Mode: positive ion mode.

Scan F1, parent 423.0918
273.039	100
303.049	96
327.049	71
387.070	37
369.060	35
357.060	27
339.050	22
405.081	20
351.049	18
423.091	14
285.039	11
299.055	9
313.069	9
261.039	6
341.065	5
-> [M+H]+ of Mangiferin (C19H18O11); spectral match. O=c1c2cc(O)c(O)cc2oc2cc(O)c(C3OC(CO)C(O)C(O)C3O)c(O)c12. Belongs to Organoheterocyclic compounds / Benzopyrans. Retention time: 3.9 min.
Peaks:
  261.039 C13H9O6+ (*c1c(O)cc2oc3cc(O)c(O)cc3c(=O)c2c1O)
  273.039 C14H9O6+
  285.039 C15H9O6+
  299.055 C16H11O6+
  303.049 C15H11O7+
  327.049 C17H11O7+ loss of C2H8O4
  339.050 C18H11O7+ loss of CH8O4
  341.065 C18H13O7+ loss of CH6O4
  351.049 C19H11O7+ loss of H8O4
  357.060 C18H13O8+ loss of CH6O3
  369.060 C19H13O8+ loss of 3 H2O
  387.070 C19H15O9+ loss of 2 H2O
  405.081 C19H17O10+ loss of H2O
  423.091 C19H19O11+ (precursor)

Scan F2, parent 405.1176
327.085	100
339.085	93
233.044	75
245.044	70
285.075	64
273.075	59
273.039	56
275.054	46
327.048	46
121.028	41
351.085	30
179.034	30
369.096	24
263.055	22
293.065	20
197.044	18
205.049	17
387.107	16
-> Level 3: related to the [M+H-H2O]+ ion of 1,5-anhydro-1-[2,4,6-trihydroxy-3-(4-hydroxybenzoyl)phenyl]-d-glucitol, O=C(c1ccc(O)cc1)c1c(O)cc(O)c(C2OC(CO)C(O)C(O)C2O)c1O, with +CH2 (+14.0157 Da). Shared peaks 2, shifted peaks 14. That gives C20H21O9+. The formula is firmer than the structure. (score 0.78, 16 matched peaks). Retention time: 3.9 min.
Peaks:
  121.028 C7H5O2+
  179.034 C9H7O4+
  205.049 C11H9O4+
  233.044 C12H9O5+
  245.044 C13H9O5+
  273.075 C15H13O5+
  275.054 C14H11O6+
  285.075 C16H13O5+
  327.085 C18H15O6+ loss of C2H6O3
  339.085 C19H15O6+ loss of CH6O3
  351.085 C20H15O6+ loss of 3 H2O
  369.096 C20H17O7+ loss of 2 H2O
  387.107 C20H19O8+ loss of H2O

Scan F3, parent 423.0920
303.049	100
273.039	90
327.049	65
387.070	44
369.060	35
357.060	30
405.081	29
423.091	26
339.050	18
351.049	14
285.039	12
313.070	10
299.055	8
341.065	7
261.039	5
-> [M+H]+, C19H18O11, o1c2cc(O)c(O)cc2c(=O)c2c(O)c(C3OC(CO)C(O)C(O)C3O)c(O)cc12, Mangiferin [level 2] The isomer Isomangiferin (O=c1c2cc(O)c(O)cc2oc2c(C3OC(CO)C(O)C(O)C3O)c(O)cc(O)c12) fits about as well. (Organoheterocyclic compounds / Benzopyrans). Retention time: 3.9 min.
Peaks:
  261.039 C13H9O6+
  273.039 C14H9O6+
  285.039 C15H9O6+
  299.055 C16H11O6+
  303.049 C15H11O7+
  313.070 C17H13O6+
  327.049 C17H11O7+ loss of C2H8O4
  339.050 C18H11O7+ loss of CH8O4
  341.065 C18H13O7+ loss of CH6O4
  351.049 C19H11O7+ loss of H8O4
  357.060 C18H13O8+ loss of CH6O3
  369.060 C19H13O8+ loss of 3 H2O
  387.070 C19H15O9+ loss of 2 H2O
  405.081 C19H17O10+ loss of H2O
  423.091 C19H19O11+ (precursor)

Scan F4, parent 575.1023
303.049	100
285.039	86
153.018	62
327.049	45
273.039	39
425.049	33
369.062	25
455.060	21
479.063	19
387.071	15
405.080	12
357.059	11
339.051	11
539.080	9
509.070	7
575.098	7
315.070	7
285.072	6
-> Likely formula C26H22O15 ([M+H]+, ion C26H23O15+). Likely class: Benzopyrans. Retention time: 4.0 min.
Structure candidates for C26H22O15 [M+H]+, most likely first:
  O=C(OC1C(c2c(O)cc3oc4cc(O)c(O)cc4c(=O)c3c2O)OC(CO)C(O)C1O)c1cc(O)c(O)c(O)c1: 0.48
  O=C(OC1C(c2c(O)cc(O)c3c(=O)c4cc(O)c(O)cc4oc23)OC(CO)C(O)C1O)c1cc(O)c(O)c(O)c1: 0.08
  none of these: 0.44
Peaks:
  153.018 C7H5O4+
  273.039 C14H9O6+
  285.039 C15H9O6+
  303.049 C15H11O7+
  315.070 C13H15O9+
  339.051 C18H11O7+
  357.059 C18H13O8+
  387.071 C19H15O9+
  405.080 C19H17O10+
  425.049 C21H13O10+
  455.060 C22H15O11+
  509.070 C25H17O12+ loss of CH6O3
  539.080 C26H19O13+ loss of 2 H2O
  575.098 C26H23O15+ (precursor)

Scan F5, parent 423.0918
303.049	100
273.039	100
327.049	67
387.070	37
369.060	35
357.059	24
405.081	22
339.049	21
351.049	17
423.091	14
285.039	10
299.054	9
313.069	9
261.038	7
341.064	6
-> [M+H]+, C19H18O11, O=c1c2cc(O)c(O)cc2oc2cc(O)c(C3OC(CO)C(O)C(O)C3O)c(O)c12, Mangiferin [level 2] The isomer Isomangiferin (O=c1c2cc(O)c(O)cc2oc2c(C3OC(CO)C(O)C(O)C3O)c(O)cc(O)c12) fits about as well. Compound class: Organoheterocyclic compounds / Benzopyrans. Retention time: 4.0 min.
Peaks:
  273.039 C14H9O6+
  285.039 C15H9O6+
  299.054 C16H11O6+
  303.049 C15H11O7+
  327.049 C17H11O7+ loss of C2H8O4
  339.049 C18H11O7+ loss of CH8O4
  351.049 C19H11O7+ loss of H8O4
  369.060 C19H13O8+ loss of 3 H2O
  387.070 C19H15O9+ loss of 2 H2O
  405.081 C19H17O10+ loss of H2O
  423.091 C19H19O11+ (precursor)

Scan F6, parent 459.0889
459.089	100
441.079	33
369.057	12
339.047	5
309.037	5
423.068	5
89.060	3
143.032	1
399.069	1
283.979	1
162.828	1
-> Tentative: Irisxanthone (C20H20O11, [M+Na]+), COc1c(O)ccc2c(=O)c3c(O)c(C4OC(CO)C(O)C(O)C4O)c(O)cc3oc12, or a close isomer. Compound class: Benzopyrans. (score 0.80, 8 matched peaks). Retention time: 4.0 min.
Peaks:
  89.060 C4H9O2+
  143.032 C4H8NaO4+
  309.037 C15H10NaO6+
  339.047 C16H12NaO7+
  369.057 C17H14NaO8+ loss of C3H6O3
  399.069 C18H16NaO9+ loss of C2H4O2
  441.079 C20H18NaO10+ loss of H2O
  459.089 C20H20NaO11+ (precursor)

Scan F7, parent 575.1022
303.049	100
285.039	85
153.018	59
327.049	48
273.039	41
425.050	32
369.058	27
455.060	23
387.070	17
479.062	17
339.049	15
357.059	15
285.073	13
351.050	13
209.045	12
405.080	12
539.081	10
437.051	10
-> Likely formula C26H22O15 ([M+H]+, ion C26H23O15+). Likely class: Benzopyrans. Retention time: 4.0 min.
Structure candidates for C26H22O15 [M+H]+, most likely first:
  O=C(OC1C(c2c(O)cc3oc4cc(O)c(O)cc4c(=O)c3c2O)OC(CO)C(O)C1O)c1cc(O)c(O)c(O)c1: 0.48
  O=C(OC1C(c2c(O)cc(O)c3c(=O)c4cc(O)c(O)cc4oc23)OC(CO)C(O)C1O)c1cc(O)c(O)c(O)c1: 0.08
  none of these: 0.44
Peaks:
  153.018 C7H5O4+
  209.045 C10H9O5+
  273.039 C14H9O6+
  285.039 C15H9O6+
  303.049 C15H11O7+
  327.049 C17H11O7+
  339.049 C18H11O7+
  351.050 C19H11O7+
  357.059 C18H13O8+
  425.050 C21H13O10+
  437.051 C22H13O10+
  455.060 C22H15O11+
  479.062 C24H15O11+ loss of C2H8O4
  539.081 C26H19O13+ loss of 2 H2O

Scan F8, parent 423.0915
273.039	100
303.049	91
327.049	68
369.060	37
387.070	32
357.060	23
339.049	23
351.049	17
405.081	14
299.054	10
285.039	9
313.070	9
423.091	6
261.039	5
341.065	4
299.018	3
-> Putatively Mangiferin (C19H18O11, [M+H]+): O=c1c2cc(O)c(O)cc2oc2cc(O)c(C3OC(CO)C(O)C(O)C3O)c(O)c12. Retention time: 4.0 min.
Peaks:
  261.039 C13H9O6+ (*c1c(O)cc2oc3cc(O)c(O)cc3c(=O)c2c1O)
  273.039 C14H9O6+
  285.039 C15H9O6+
  299.054 C16H11O6+
  303.049 C15H11O7+
  313.070 C17H13O6+
  327.049 C17H11O7+ loss of C2H8O4
  339.049 C18H11O7+ loss of CH8O4
  341.065 C18H13O7+ loss of CH6O4
  351.049 C19H11O7+ loss of H8O4
  357.060 C18H13O8+ loss of CH6O3
  369.060 C19H13O8+ loss of 3 H2O
  387.070 C19H15O9+ loss of 2 H2O
  405.081 C19H17O10+ loss of H2O
  423.091 C19H19O11+ (precursor)

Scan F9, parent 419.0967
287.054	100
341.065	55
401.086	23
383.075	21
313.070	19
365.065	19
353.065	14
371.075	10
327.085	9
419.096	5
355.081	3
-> The ion is C20H19O10+. Retention time: 4.0 min.
Peaks:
  287.054 C15H11O6+
  313.070 C17H13O6+
  327.085 C18H15O6+ loss of C2H4O4
  341.065 C18H13O7+ loss of C2H6O3
  353.065 C19H13O7+ loss of CH6O3
  365.065 C20H13O7+ loss of 3 H2O
  371.075 C19H15O8+ loss of CH4O2
  383.075 C20H15O8+ loss of 2 H2O
  401.086 C20H17O9+ loss of H2O
  419.096 C20H19O10+ (precursor)

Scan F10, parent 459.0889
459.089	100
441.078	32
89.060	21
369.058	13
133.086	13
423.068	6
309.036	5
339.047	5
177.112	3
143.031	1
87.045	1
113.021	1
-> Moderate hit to Irisxanthone, O(C)c1c(O)ccc2c(=O)c3c(O)c(C4OC(CO)C(O)C(O)C4O)c(O)cc3oc12; C20H20O11 as [M+Na]+. The formula is firmer than the structure. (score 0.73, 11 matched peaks). Retention time: 4.0 min.
Peaks:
  89.060 C4H9O2+
  113.021 C3H6NaO3+
  133.086 C6H13O3+
  143.031 C4H8NaO4+
  339.047 C16H12NaO7+
  369.058 C17H14NaO8+ loss of C3H6O3
  441.078 C20H18NaO10+ loss of H2O
  459.089 C20H20NaO11+ (precursor)

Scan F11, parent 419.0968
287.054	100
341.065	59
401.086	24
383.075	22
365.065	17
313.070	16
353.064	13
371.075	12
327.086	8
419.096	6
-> The ion is C20H19O10+. Retention time: 4.0 min.
Peaks:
  287.054 C15H11O6+
  313.070 C17H13O6+
  327.086 C18H15O6+ loss of C2H4O4
  341.065 C18H13O7+ loss of C2H6O3
  353.064 C19H13O7+ loss of CH6O3
  365.065 C20H13O7+ loss of 3 H2O
  371.075 C19H15O8+ loss of CH4O2
  383.075 C20H15O8+ loss of 2 H2O
  401.086 C20H17O9+ loss of H2O
  419.096 C20H19O10+ (precursor)

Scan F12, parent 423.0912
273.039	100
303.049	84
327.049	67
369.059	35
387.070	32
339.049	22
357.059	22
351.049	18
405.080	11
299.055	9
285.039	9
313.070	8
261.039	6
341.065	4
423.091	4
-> [M+H]+, C19H18O11, O=c1c2cc(O)c(O)cc2oc2cc(O)c(C3OC(CO)C(O)C(O)C3O)c(O)c12, Mangiferin [level 2]. (Organoheterocyclic compounds > Benzopyrans). Retention time: 4.0 min.
Peaks:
  261.039 C13H9O6+ (*c1c(O)cc2oc3cc(O)c(O)cc3c(=O)c2c1O)
  273.039 C14H9O6+
  285.039 C15H9O6+
  299.055 C16H11O6+
  303.049 C15H11O7+
  313.070 C17H13O6+
  327.049 C17H11O7+ loss of C2H8O4
  339.049 C18H11O7+ loss of CH8O4
  341.065 C18H13O7+ loss of CH6O4
  351.049 C19H11O7+ loss of H8O4
  357.059 C18H13O8+ loss of CH6O3
  369.059 C19H13O8+ loss of 3 H2O
  387.070 C19H15O9+ loss of 2 H2O
  405.080 C19H17O10+ loss of H2O
  423.091 C19H19O11+ (precursor)

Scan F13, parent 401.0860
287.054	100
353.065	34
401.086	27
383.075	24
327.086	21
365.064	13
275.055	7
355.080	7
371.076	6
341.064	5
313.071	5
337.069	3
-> The ion is C20H17O9+. Likely class: Benzopyrans. Retention time: 4.0 min.
Peaks:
  275.055 C14H11O6+
  287.054 C15H11O6+
  313.071 C17H13O6+ loss of C3H4O3
  327.086 C18H15O6+ loss of C2H2O3
  341.064 C18H13O7+ loss of C2H4O2
  353.065 C19H13O7+ loss of CH4O2
  355.080 C19H15O7+ loss of CH2O2
  371.076 C19H15O8+ loss of CH2O
  401.086 C20H17O9+ (precursor)

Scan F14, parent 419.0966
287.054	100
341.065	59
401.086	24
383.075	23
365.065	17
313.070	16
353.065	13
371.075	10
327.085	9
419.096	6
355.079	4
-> The ion is C20H19O10+. Likely class: Benzopyrans. Retention time: 4.0 min.
Peaks:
  287.054 C15H11O6+
  313.070 C17H13O6+
  341.065 C18H13O7+ loss of C2H6O3
  353.065 C19H13O7+ loss of CH6O3
  365.065 C20H13O7+ loss of 3 H2O
  371.075 C19H15O8+ loss of CH4O2
  383.075 C20H15O8+ loss of 2 H2O
  401.086 C20H17O9+ loss of H2O
  419.096 C20H19O10+ (precursor)

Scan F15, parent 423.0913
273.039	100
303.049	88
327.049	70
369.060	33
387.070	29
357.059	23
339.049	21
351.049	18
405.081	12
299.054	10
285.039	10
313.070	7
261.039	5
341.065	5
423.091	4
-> Mangiferin, C19H18O11, [M+H]+, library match (level 2). SMILES O=c1c2cc(O)c(O)cc2oc2cc(O)c(C3OC(CO)C(O)C(O)C3O)c(O)c12. Retention time: 4.0 min.
Peaks:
  261.039 C13H9O6+ (*c1c(O)cc2oc3cc(O)c(O)cc3c(=O)c2c1O)
  273.039 C14H9O6+
  285.039 C15H9O6+
  299.054 C16H11O6+
  303.049 C15H11O7+
  313.070 C17H13O6+
  327.049 C17H11O7+ loss of C2H8O4
  339.049 C18H11O7+ loss of CH8O4
  341.065 C18H13O7+ loss of CH6O4
  351.049 C19H11O7+ loss of H8O4
  357.059 C18H13O8+ loss of CH6O3
  369.060 C19H13O8+ loss of 3 H2O
  387.070 C19H15O9+ loss of 2 H2O
  405.081 C19H17O10+ loss of H2O
  423.091 C19H19O11+ (precursor)

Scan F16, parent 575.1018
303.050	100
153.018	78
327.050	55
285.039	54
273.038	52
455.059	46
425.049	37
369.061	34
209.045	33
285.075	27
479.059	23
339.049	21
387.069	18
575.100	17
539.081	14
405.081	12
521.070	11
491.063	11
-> Likely formula C26H22O15 ([M+H]+, ion C26H23O15+). Likely class: Benzopyrans. Retention time: 4.0 min.
Structure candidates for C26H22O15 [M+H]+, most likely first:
  O=C(OC1C(c2c(O)cc3oc4cc(O)c(O)cc4c(=O)c3c2O)OC(CO)C(O)C1O)c1cc(O)c(O)c(O)c1: 0.48
  O=C(OC1C(c2c(O)cc(O)c3c(=O)c4cc(O)c(O)cc4oc23)OC(CO)C(O)C1O)c1cc(O)c(O)c(O)c1: 0.08
  none of these: 0.44
Peaks:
  153.018 C7H5O4+
  209.045 C10H9O5+
  285.039 C15H9O6+
  285.075 C16H13O5+
  303.050 C15H11O7+
  327.050 C17H11O7+
  339.049 C18H11O7+
  369.061 C19H13O8+
  405.081 C19H17O10+
  425.049 C21H13O10+
  521.070 C26H17O12+ loss of 3 H2O
  539.081 C26H19O13+ loss of 2 H2O
  575.100 C26H23O15+ (precursor)

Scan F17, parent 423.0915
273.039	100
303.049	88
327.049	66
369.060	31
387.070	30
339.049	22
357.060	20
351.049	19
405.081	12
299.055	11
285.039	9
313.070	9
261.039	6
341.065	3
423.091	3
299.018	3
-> [M+H]+, C19H18O11, O=c1c2cc(O)c(O)cc2oc2cc(O)c(C3OC(CO)C(O)C(O)C3O)c(O)c12, Mangiferin [level 2]. Retention time: 4.0 min.
Peaks:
  261.039 C13H9O6+ (*c1c(O)cc2oc3cc(O)c(O)cc3c(=O)c2c1O)
  273.039 C14H9O6+
  285.039 C15H9O6+
  299.055 C16H11O6+
  303.049 C15H11O7+
  313.070 C17H13O6+
  327.049 C17H11O7+ loss of C2H8O4
  339.049 C18H11O7+ loss of CH8O4
  341.065 C18H13O7+ loss of CH6O4
  351.049 C19H11O7+ loss of H8O4
  357.060 C18H13O8+ loss of CH6O3
  369.060 C19H13O8+ loss of 3 H2O
  387.070 C19H15O9+ loss of 2 H2O
  405.081 C19H17O10+ loss of H2O
  423.091 C19H19O11+ (precursor)

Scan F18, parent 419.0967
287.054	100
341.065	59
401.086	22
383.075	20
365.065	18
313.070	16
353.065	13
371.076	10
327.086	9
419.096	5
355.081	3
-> The ion is C20H19O10+. Likely class: Benzopyrans. Retention time: 4.1 min.
Peaks:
  287.054 C15H11O6+
  313.070 C17H13O6+
  327.086 C18H15O6+ loss of C2H4O4
  341.065 C18H13O7+ loss of C2H6O3
  353.065 C19H13O7+ loss of CH6O3
  365.065 C20H13O7+ loss of 3 H2O
  371.076 C19H15O8+ loss of CH4O2
  383.075 C20H15O8+ loss of 2 H2O
  401.086 C20H17O9+ loss of H2O
  419.096 C20H19O10+ (precursor)

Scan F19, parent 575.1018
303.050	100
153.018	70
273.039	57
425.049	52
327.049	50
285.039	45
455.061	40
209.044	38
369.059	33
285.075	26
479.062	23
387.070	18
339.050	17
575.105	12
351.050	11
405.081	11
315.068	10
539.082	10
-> Likely formula C26H22O15 ([M+H]+, ion C26H23O15+). Likely class: Benzopyrans. Retention time: 4.1 min.
Structure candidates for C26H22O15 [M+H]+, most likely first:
  O=C(OC1C(c2c(O)cc3oc4cc(O)c(O)cc4c(=O)c3c2O)OC(CO)C(O)C1O)c1cc(O)c(O)c(O)c1: 0.48
  O=C(OC1C(c2c(O)cc(O)c3c(=O)c4cc(O)c(O)cc4oc23)OC(CO)C(O)C1O)c1cc(O)c(O)c(O)c1: 0.08
  none of these: 0.44
Peaks:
  153.018 C7H5O4+
  209.044 C10H9O5+
  273.039 C14H9O6+
  285.039 C15H9O6+
  285.075 C16H13O5+
  303.050 C15H11O7+
  327.049 C17H11O7+
  339.050 C18H11O7+
  351.050 C19H11O7+
  405.081 C19H17O10+
  455.061 C22H15O11+
  479.062 C24H15O11+ loss of C2H8O4
  539.082 C26H19O13+ loss of 2 H2O
  575.105 C26H23O15+ (precursor)

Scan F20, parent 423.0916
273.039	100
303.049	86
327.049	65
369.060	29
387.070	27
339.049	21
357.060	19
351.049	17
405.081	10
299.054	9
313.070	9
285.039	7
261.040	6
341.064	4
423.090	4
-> [M+H]+, C19H18O11, O=c1c2cc(O)c(O)cc2oc2cc(O)c(C3OC(CO)C(O)C(O)C3O)c(O)c12, Mangiferin [level 2]. Retention time: 4.1 min.
Peaks:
  261.040 C13H9O6+ (*c1c(O)cc2oc3cc(O)c(O)cc3c(=O)c2c1O)
  273.039 C14H9O6+
  285.039 C15H9O6+
  299.054 C16H11O6+
  303.049 C15H11O7+
  313.070 C17H13O6+
  327.049 C17H11O7+ loss of C2H8O4
  339.049 C18H11O7+ loss of CH8O4
  341.064 C18H13O7+ loss of CH6O4
  351.049 C19H11O7+ loss of H8O4
  357.060 C18H13O8+ loss of CH6O3
  369.060 C19H13O8+ loss of 3 H2O
  387.070 C19H15O9+ loss of 2 H2O
  405.081 C19H17O10+ loss of H2O
  423.090 C19H19O11+ (precursor)

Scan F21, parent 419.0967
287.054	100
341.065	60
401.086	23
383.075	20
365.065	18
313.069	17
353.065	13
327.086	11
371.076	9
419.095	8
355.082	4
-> The ion is C20H19O10+. Likely class: Benzopyrans. Retention time: 4.1 min.
Peaks:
  287.054 C15H11O6+
  327.086 C18H15O6+ loss of C2H4O4
  341.065 C18H13O7+ loss of C2H6O3
  353.065 C19H13O7+ loss of CH6O3
  365.065 C20H13O7+ loss of 3 H2O
  371.076 C19H15O8+ loss of CH4O2
  383.075 C20H15O8+ loss of 2 H2O
  401.086 C20H17O9+ loss of H2O
  419.095 C20H19O10+ (precursor)

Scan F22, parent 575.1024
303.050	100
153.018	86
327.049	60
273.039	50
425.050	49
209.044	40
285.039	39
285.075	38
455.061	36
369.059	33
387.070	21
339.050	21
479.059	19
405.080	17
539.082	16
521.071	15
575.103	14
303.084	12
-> Likely formula C26H22O15 ([M+H]+, ion C26H23O15+). Likely class: Benzopyrans. Retention time: 4.1 min.
Structure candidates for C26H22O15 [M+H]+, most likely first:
  O=C(OC1C(c2c(O)cc3oc4cc(O)c(O)cc4c(=O)c3c2O)OC(CO)C(O)C1O)c1cc(O)c(O)c(O)c1: 0.48
  O=C(OC1C(c2c(O)cc(O)c3c(=O)c4cc(O)c(O)cc4oc23)OC(CO)C(O)C1O)c1cc(O)c(O)c(O)c1: 0.08
  none of these: 0.44
Peaks:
  153.018 C7H5O4+
  209.044 C10H9O5+
  273.039 C14H9O6+
  285.039 C15H9O6+
  285.075 C16H13O5+
  303.050 C15H11O7+
  327.049 C17H11O7+
  339.050 C18H11O7+
  369.059 C19H13O8+
  387.070 C19H15O9+
  405.080 C19H17O10+
  425.050 C21H13O10+
  455.061 C22H15O11+
  479.059 C24H15O11+ loss of C2H8O4
  521.071 C26H17O12+ loss of 3 H2O
  539.082 C26H19O13+ loss of 2 H2O
  575.103 C26H23O15+ (precursor)

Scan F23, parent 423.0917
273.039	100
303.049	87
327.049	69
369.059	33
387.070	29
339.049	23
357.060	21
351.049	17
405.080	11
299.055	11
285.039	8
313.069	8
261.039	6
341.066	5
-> [M+H]+ of Mangiferin (C19H18O11); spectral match. O=c1c2cc(O)c(O)cc2oc2cc(O)c(C3OC(CO)C(O)C(O)C3O)c(O)c12. Compound class: Organoheterocyclic compounds > Benzopyrans. Retention time: 4.1 min.
Peaks:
  261.039 C13H9O6+ (*c1c(O)cc2oc3cc(O)c(O)cc3c(=O)c2c1O)
  273.039 C14H9O6+
  285.039 C15H9O6+
  299.055 C16H11O6+
  303.049 C15H11O7+
  327.049 C17H11O7+ loss of C2H8O4
  339.049 C18H11O7+ loss of CH8O4
  341.066 C18H13O7+ loss of CH6O4
  351.049 C19H11O7+ loss of H8O4
  357.060 C18H13O8+ loss of CH6O3
  369.059 C19H13O8+ loss of 3 H2O
  387.070 C19H15O9+ loss of 2 H2O

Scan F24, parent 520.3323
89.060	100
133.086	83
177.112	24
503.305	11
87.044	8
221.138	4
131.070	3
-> Neutral formula C22H46O12 ([M+NH4]+); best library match undecaethylene glycol, SMILES OCCOCCOCCOCCOCCOCCOCCOCCOCCOCCOCCO. Retention time: 4.1 min.
Peaks:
  87.044 C4H7O2+
  89.060 C4H9O2+ (*CCOCCO)
  131.070 C6H11O3+
  133.086 C6H13O3+ (*CCOCCOCCO)
  177.112 C8H17O4+ (*CCOCCOCCOCCO)
  221.138 C10H21O5+ (*CCOCCOCCOCCOCCO)
  503.305 C22H47O12+ loss of NH3

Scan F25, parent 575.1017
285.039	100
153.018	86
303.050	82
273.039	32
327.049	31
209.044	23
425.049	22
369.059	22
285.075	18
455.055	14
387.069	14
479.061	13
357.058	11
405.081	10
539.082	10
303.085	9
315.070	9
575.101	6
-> Likely formula C26H22O15 ([M+H]+, ion C26H23O15+). Likely class: Benzopyrans. Retention time: 4.1 min.
Structure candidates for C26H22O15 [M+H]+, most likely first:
  O=C(OC1C(c2c(O)cc3oc4cc(O)c(O)cc4c(=O)c3c2O)OC(CO)C(O)C1O)c1cc(O)c(O)c(O)c1: 0.48
  O=C(OC1C(c2c(O)cc(O)c3c(=O)c4cc(O)c(O)cc4oc23)OC(CO)C(O)C1O)c1cc(O)c(O)c(O)c1: 0.08
  none of these: 0.44
Peaks:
  153.018 C7H5O4+
  209.044 C10H9O5+
  273.039 C14H9O6+
  285.039 C15H9O6+
  303.050 C15H11O7+
  303.085 C16H15O6+
  327.049 C17H11O7+
  405.081 C19H17O10+
  425.049 C21H13O10+
  479.061 C24H15O11+ loss of C2H8O4
  539.082 C26H19O13+ loss of 2 H2O
  575.101 C26H23O15+ (precursor)

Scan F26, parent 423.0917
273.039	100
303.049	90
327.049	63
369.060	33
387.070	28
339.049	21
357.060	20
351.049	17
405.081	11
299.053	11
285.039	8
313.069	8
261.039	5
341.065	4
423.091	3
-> C19H18O11, seen as [M+H]+. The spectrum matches Mangiferin, O=c1c2cc(O)c(O)cc2oc2cc(O)c(C3OC(CO)C(O)C(O)C3O)c(O)c12 (MSI level 2). Ambiguous: 2-C-beta-Glucofuranosylmangiferin (O=c1c2cc(O)c(O)cc2oc2cc(O)c(C3OC(C(O)CO)C(O)C3O)c(O)c12) fits too. Belongs to Organoheterocyclic compounds > Benzopyrans. Retention time: 4.1 min.
Peaks:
  261.039 C13H9O6+
  273.039 C14H9O6+
  285.039 C15H9O6+
  303.049 C15H11O7+
  327.049 C17H11O7+ loss of C2H8O4
  339.049 C18H11O7+ loss of CH8O4
  341.065 C18H13O7+ loss of CH6O4
  351.049 C19H11O7+ loss of H8O4
  357.060 C18H13O8+ loss of CH6O3
  369.060 C19H13O8+ loss of 3 H2O
  387.070 C19H15O9+ loss of 2 H2O
  405.081 C19H17O10+ loss of H2O
  423.091 C19H19O11+ (precursor)

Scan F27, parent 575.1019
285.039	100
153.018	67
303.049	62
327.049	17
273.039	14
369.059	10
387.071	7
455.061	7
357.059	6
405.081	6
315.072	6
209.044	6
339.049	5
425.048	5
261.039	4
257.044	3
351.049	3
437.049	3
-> Likely formula C26H22O15 ([M+H]+, ion C26H23O15+). Likely class: Benzopyrans. Retention time: 4.1 min.
Structure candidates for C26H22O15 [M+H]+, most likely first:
  O=C(OC1C(c2c(O)cc3oc4cc(O)c(O)cc4c(=O)c3c2O)OC(CO)C(O)C1O)c1cc(O)c(O)c(O)c1: 0.48
  O=C(OC1C(c2c(O)cc(O)c3c(=O)c4cc(O)c(O)cc4oc23)OC(CO)C(O)C1O)c1cc(O)c(O)c(O)c1: 0.08
  none of these: 0.44
Peaks:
  153.018 C7H5O4+
  209.044 C10H9O5+
  273.039 C14H9O6+
  285.039 C15H9O6+
  303.049 C15H11O7+
  315.072 C13H15O9+
  327.049 C17H11O7+
  357.059 C18H13O8+
  369.059 C19H13O8+
  387.071 C19H15O9+
  405.081 C19H17O10+
  455.061 C22H15O11+

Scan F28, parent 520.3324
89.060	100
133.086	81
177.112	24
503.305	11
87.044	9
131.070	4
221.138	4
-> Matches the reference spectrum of undecaethylene glycol. Formula C22H46O12, ion [M+NH4]+, structure OCCOCCOCCOCCOCCOCCOCCOCCOCCOCCOCCO. Class: Organic oxygen compounds > Organooxygen compounds. Retention time: 4.1 min.
Peaks:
  87.044 C4H7O2+
  89.060 C4H9O2+ (*CCOCCO)
  131.070 C6H11O3+
  133.086 C6H13O3+ (*CCOCCOCCO)
  177.112 C8H17O4+ (*CCOCCOCCOCCO)
  221.138 C10H21O5+ (*CCOCCOCCOCCOCCO)
  503.305 C22H47O12+ loss of NH3

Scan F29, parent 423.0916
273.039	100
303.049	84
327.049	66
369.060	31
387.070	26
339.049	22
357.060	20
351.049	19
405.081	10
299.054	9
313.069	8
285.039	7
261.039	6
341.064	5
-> [M+H]+ of Mangiferin (C19H18O11); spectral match. O=c1c2cc(O)c(O)cc2oc2cc(O)c(C3OC(CO)C(O)C(O)C3O)c(O)c12. Compound class: Organoheterocyclic compounds / Benzopyrans. Retention time: 4.1 min.
Peaks:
  261.039 C13H9O6+ (*c1c(O)cc2oc3cc(O)c(O)cc3c(=O)c2c1O)
  273.039 C14H9O6+
  285.039 C15H9O6+
  299.054 C16H11O6+
  303.049 C15H11O7+
  327.049 C17H11O7+ loss of C2H8O4
  339.049 C18H11O7+ loss of CH8O4
  351.049 C19H11O7+ loss of H8O4
  357.060 C18H13O8+ loss of CH6O3
  369.060 C19H13O8+ loss of 3 H2O
  387.070 C19H15O9+ loss of 2 H2O
  405.081 C19H17O10+ loss of H2O

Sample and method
Species: Mangifera indica
Instrument: Orbitrap Fusion
Material: stem
Setting: botanical garden, adult live plants
Study: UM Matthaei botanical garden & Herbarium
Tags: Plant peptides
